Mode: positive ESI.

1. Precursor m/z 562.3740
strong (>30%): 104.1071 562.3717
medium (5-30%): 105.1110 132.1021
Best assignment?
LDGCC 22:6, CCC=CCC=CCC=CCC=CCC=CCC=CCCC(=O)OCC(O)COC(OCC[N+](C)(C)C)C(=O)[O-] or a close isomer (C32H51NO7, [M+H]+). Observed at 758 s.
Peaks:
  104.1071 = C5H14NO+
  132.1021 = C6H14NO2+
  562.3717 = C32H52NO7+ precursor
Possible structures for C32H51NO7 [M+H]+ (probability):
  LDGCC 22:6, CCC=CCC=CCC=CCC=CCC=CCC=CCCC(=O)OCC(O)COC(OCC[N+](C)(C)C)C(=O)[O-]: 40%
  other: 60%

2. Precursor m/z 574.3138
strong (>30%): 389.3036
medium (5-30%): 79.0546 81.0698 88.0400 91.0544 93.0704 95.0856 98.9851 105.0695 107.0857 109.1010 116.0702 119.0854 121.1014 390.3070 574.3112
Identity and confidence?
Composition C28H49NO9P+; not identified further. Likely class: Glycerophospholipids. Observed at 761 s.
Peaks:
  79.0546 = C6H7+
  81.0698 = C6H9+
  88.0400 = C3H6NO2+
  91.0544 = C7H7+
  93.0704 = C7H9+
  95.0856 = C7H11+
  98.9851 = H4O4P+
  105.0695 = C8H9+
  107.0857 = C8H11+
  109.1010 = C8H13+
  116.0702 = C5H10NO2+
  119.0854 = C9H11+
  121.1014 = C9H13+
  389.3036 = C25H41O3+
  574.3112 = C28H49NO9P+ precursor

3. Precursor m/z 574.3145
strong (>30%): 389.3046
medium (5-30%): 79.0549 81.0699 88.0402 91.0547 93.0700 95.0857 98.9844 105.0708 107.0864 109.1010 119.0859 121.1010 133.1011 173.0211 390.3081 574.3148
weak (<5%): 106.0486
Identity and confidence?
Composition C28H49NO9P+; not identified further. Observed at 762 s.
Peaks:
  79.0549 = C6H7+
  81.0699 = C6H9+
  88.0402 = C3H6NO2+
  91.0547 = C7H7+
  93.0700 = C7H9+
  95.0857 = C7H11+
  98.9844 = H4O4P+
  105.0708 = C8H9+
  107.0864 = C8H11+
  109.1010 = C8H13+
  119.0859 = C9H11+
  121.1010 = C9H13+
  133.1011 = C10H13+
  173.0211 = C3H10O6P+
  389.3046 = C25H41O3+
  574.3148 = C28H49NO9P+ precursor

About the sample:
Organism: Orbicella faveolata
Mass spectrometer: impact II
Preparation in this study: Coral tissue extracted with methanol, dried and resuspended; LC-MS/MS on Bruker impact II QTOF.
Sample: setting: Looe; health: healthy (SCTLD absent); time: Winter; treatment: amoxicillin; material: coral tissue extract
Project: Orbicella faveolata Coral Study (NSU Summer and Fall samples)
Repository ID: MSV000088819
